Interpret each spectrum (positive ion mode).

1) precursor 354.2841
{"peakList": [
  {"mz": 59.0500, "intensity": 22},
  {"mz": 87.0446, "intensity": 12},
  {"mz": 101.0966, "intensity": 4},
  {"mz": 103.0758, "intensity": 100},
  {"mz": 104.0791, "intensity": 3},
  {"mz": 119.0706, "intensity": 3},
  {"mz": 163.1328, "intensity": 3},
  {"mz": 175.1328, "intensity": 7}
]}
Likely formula C17H36O6 ([M+NH4]+, ion C17H40NO6+). Observed at 13.0 min.
Peak assignments: 59.0500 C3H7O+ | 87.0446 C4H7O2+ | 103.0758 C5H11O2+ | 175.1328 C9H19O3+
Structure candidates for C17H36O6 [M+NH4]+, most likely first: CCCCOCCOCCOCOCCOCCOCCCC: 0.42 | not listed: 0.58

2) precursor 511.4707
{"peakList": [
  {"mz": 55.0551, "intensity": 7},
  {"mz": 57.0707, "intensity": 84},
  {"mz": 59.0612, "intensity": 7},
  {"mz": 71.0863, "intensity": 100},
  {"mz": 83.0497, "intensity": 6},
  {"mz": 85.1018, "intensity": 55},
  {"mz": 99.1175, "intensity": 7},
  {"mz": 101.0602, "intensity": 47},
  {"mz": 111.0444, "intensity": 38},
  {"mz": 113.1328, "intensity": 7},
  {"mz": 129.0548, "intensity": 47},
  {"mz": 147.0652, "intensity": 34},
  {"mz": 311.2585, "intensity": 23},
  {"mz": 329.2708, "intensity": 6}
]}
Composition C32H63O4+; not identified further. Class: Fatty Acyls. Observed at 13.1 min.
Peak assignments: 55.0551 C4H7+ | 57.0707 C4H9+ | 71.0863 C5H11+ | 83.0497 C5H7O+ | 85.1018 C6H13+ | 99.1175 C7H15+ | 101.0602 C5H9O2+ | 111.0444 C6H7O2+ | 113.1328 C8H17+ | 129.0548 C6H9O3+ | 147.0652 C6H11O4+ | 311.2585 C19H35O3+ | 329.2708 C19H37O4+

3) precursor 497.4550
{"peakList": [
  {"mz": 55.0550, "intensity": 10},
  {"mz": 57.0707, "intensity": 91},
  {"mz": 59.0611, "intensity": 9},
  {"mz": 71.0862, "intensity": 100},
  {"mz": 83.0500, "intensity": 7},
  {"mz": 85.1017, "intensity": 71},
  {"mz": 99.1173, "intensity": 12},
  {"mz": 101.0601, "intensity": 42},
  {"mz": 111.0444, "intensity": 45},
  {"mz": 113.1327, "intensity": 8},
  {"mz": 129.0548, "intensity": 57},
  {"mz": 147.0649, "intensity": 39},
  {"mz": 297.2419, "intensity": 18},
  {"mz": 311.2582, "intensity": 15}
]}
Composition C31H61O4+; not identified further. Observed at 13.1 min.
Peak assignments: 55.0550 C4H7+ | 57.0707 C4H9+ | 71.0862 C5H11+ | 83.0500 C5H7O+ | 85.1017 C6H13+ | 99.1173 C7H15+ | 101.0601 C5H9O2+ | 111.0444 C6H7O2+ | 113.1327 C8H17+ | 129.0548 C6H9O3+ | 147.0649 C6H11O4+ | 297.2419 C18H33O3+ | 311.2582 C19H35O3+

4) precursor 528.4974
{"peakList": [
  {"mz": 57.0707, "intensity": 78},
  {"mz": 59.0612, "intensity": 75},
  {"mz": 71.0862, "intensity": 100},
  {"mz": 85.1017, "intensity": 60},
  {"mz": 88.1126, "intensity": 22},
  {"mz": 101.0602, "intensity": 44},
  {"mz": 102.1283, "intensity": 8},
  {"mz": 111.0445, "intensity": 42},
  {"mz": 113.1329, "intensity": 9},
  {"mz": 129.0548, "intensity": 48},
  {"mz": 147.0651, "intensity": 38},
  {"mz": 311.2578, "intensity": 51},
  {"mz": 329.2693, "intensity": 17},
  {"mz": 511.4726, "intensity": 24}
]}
Composition C32H66NO4+; not identified further. Class: Fatty Acyls. Observed at 13.1 min.
Peak assignments: 57.0707 C4H9+ | 71.0862 C5H11+ | 85.1017 C6H13+ | 101.0602 C5H9O2+ | 111.0445 C6H7O2+ | 113.1329 C8H17+ | 129.0548 C6H9O3+ | 147.0651 C6H11O4+ | 329.2693 C19H37O4+ | 511.4726 C32H63O4+ (loss of NH3)

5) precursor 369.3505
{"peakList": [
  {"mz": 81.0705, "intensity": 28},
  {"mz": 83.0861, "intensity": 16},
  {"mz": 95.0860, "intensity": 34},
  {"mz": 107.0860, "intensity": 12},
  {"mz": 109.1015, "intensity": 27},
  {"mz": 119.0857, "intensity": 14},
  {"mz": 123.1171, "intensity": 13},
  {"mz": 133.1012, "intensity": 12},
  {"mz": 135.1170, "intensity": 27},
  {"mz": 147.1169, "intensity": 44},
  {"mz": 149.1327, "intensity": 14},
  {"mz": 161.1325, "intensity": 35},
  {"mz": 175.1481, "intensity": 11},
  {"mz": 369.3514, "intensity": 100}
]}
Composition C27H45+; not identified further. Observed at 13.1 min.
Peak assignments: 81.0705 C6H9+ | 83.0861 C6H11+ | 95.0860 C7H11+ | 107.0860 C8H11+ | 109.1015 C8H13+ | 119.0857 C9H11+ | 123.1171 C9H15+ | 133.1012 C10H13+ | 135.1170 C10H15+ | 147.1169 C11H15+ | 149.1327 C11H17+ | 161.1325 C12H17+ | 175.1481 C13H19+ | 369.3514 C27H45+ precursor

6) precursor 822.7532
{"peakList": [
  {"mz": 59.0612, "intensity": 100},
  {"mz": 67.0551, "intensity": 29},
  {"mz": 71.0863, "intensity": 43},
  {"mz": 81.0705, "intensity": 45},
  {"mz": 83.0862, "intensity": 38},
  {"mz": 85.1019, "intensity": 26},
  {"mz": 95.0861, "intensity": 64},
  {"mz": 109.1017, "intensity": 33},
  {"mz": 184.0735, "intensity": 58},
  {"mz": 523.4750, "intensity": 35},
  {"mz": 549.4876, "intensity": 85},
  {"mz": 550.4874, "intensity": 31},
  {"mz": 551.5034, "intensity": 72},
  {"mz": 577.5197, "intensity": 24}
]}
Formula only (level 4): ion C51H100NO6+; adduct uncertain. Observed at 13.2 min.
Peak assignments: 67.0551 C5H7+ | 71.0863 C5H11+ | 81.0705 C6H9+ | 83.0862 C6H11+ | 85.1019 C6H13+ | 95.0861 C7H11+ | 109.1017 C8H13+ | 523.4750 C33H63O4+ | 549.4876 C35H65O4+ | 550.4874 C34H64NO4+ | 551.5034 C35H67O4+ | 577.5197 C37H69O4+

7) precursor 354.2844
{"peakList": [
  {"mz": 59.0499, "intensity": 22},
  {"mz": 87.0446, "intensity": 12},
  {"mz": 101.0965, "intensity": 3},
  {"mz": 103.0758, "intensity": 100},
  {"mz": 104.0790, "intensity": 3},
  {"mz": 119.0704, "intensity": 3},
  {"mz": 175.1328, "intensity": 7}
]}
Likely formula C17H36O6 ([M+NH4]+, ion C17H40NO6+). Observed at 13.2 min.
Peak assignments: 59.0499 C3H7O+ | 87.0446 C4H7O2+ | 103.0758 C5H11O2+ | 175.1328 C9H19O3+
Structure candidates for C17H36O6 [M+NH4]+, most likely first: CCCCOCCOCCOCOCCOCCOCCCC: 0.42 | not listed: 0.58

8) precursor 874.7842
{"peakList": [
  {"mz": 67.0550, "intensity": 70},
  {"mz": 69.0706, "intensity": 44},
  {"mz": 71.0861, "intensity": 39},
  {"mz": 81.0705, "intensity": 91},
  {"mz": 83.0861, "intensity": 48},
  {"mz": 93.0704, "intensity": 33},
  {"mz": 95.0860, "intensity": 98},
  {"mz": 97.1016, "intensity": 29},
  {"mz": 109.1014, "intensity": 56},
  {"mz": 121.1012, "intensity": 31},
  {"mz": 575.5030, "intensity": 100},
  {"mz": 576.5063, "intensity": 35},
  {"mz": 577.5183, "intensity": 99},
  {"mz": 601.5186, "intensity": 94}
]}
Composition C55H104NO6+; not identified further. Observed at 13.2 min.
Peak assignments: 67.0550 C5H7+ | 69.0706 C5H9+ | 71.0861 C5H11+ | 81.0705 C6H9+ | 83.0861 C6H11+ | 93.0704 C7H9+ | 95.0860 C7H11+ | 97.1016 C7H13+ | 109.1014 C8H13+ | 121.1012 C9H13+ | 575.5030 C37H67O4+ | 577.5183 C37H69O4+ | 601.5186 C39H69O4+

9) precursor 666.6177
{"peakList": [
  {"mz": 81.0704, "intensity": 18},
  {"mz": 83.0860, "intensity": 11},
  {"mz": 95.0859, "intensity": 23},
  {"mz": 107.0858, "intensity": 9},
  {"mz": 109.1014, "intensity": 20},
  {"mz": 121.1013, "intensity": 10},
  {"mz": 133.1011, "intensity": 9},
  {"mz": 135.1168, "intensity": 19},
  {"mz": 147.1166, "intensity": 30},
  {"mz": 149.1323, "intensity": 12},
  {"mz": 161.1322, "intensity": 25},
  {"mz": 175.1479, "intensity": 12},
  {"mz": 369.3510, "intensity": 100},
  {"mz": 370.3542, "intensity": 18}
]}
Level 3: CE 18:2 | C45H76O2 | [M+NH4]+. Observed at 13.2 min.
Peak assignments: 81.0704 C6H9+ | 83.0860 C6H11+ | 95.0859 C7H11+ | 107.0858 C8H11+ | 109.1014 C8H13+ | 121.1013 C9H13+ | 133.1011 C10H13+ | 135.1168 C10H15+ | 147.1166 C11H15+ | 149.1323 C11H17+ | 161.1322 C12H17+ | 175.1479 C13H19+ | 369.3510 C27H45+

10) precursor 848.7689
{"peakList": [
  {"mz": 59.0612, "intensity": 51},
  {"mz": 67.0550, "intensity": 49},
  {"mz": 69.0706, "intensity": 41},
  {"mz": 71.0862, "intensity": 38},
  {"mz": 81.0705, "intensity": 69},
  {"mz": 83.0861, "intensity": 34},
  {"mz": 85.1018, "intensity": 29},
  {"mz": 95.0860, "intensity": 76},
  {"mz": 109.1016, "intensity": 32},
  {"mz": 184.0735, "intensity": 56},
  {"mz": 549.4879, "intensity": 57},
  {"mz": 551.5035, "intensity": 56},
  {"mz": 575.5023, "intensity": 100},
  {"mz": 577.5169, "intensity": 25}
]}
Formula only (level 4): ion C53H102NO6+; adduct uncertain. Observed at 13.2 min.
Peak assignments: 67.0550 C5H7+ | 69.0706 C5H9+ | 71.0862 C5H11+ | 81.0705 C6H9+ | 83.0861 C6H11+ | 85.1018 C6H13+ | 95.0860 C7H11+ | 109.1016 C8H13+ | 549.4879 C35H65O4+ | 551.5035 C35H67O4+ | 575.5023 C37H67O4+

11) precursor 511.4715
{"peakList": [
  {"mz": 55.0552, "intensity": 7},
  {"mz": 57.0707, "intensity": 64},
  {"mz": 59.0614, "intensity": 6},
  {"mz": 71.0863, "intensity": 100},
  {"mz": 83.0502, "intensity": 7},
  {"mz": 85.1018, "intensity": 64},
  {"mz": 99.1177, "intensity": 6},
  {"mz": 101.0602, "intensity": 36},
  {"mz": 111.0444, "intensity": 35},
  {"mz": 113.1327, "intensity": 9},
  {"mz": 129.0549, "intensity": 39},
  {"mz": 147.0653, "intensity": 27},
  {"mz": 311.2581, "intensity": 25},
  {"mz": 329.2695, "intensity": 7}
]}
Composition C32H63O4+; not identified further. Observed at 13.2 min.
Peak assignments: 55.0552 C4H7+ | 57.0707 C4H9+ | 71.0863 C5H11+ | 83.0502 C5H7O+ | 85.1018 C6H13+ | 99.1177 C7H15+ | 101.0602 C5H9O2+ | 111.0444 C6H7O2+ | 113.1327 C8H17+ | 129.0549 C6H9O3+ | 147.0653 C6H11O4+ | 311.2581 C19H35O3+ | 329.2695 C19H37O4+

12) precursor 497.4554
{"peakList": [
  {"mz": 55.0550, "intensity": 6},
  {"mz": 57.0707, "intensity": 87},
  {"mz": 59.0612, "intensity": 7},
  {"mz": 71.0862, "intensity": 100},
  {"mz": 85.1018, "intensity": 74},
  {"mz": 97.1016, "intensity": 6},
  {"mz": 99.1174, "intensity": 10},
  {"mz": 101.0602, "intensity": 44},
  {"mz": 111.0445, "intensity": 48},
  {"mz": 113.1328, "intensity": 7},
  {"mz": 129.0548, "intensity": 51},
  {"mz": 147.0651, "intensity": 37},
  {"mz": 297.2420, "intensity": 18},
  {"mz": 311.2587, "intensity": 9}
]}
Composition C31H61O4+; not identified further. Observed at 13.2 min.
Peak assignments: 55.0550 C4H7+ | 57.0707 C4H9+ | 71.0862 C5H11+ | 85.1018 C6H13+ | 97.1016 C7H13+ | 99.1174 C7H15+ | 101.0602 C5H9O2+ | 111.0445 C6H7O2+ | 113.1328 C8H17+ | 129.0548 C6H9O3+ | 147.0651 C6H11O4+ | 297.2420 C18H33O3+ | 311.2587 C19H35O3+

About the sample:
Species: Homo sapiens
Extract: chloroform/methanol (2:1)
Material: plasma
Data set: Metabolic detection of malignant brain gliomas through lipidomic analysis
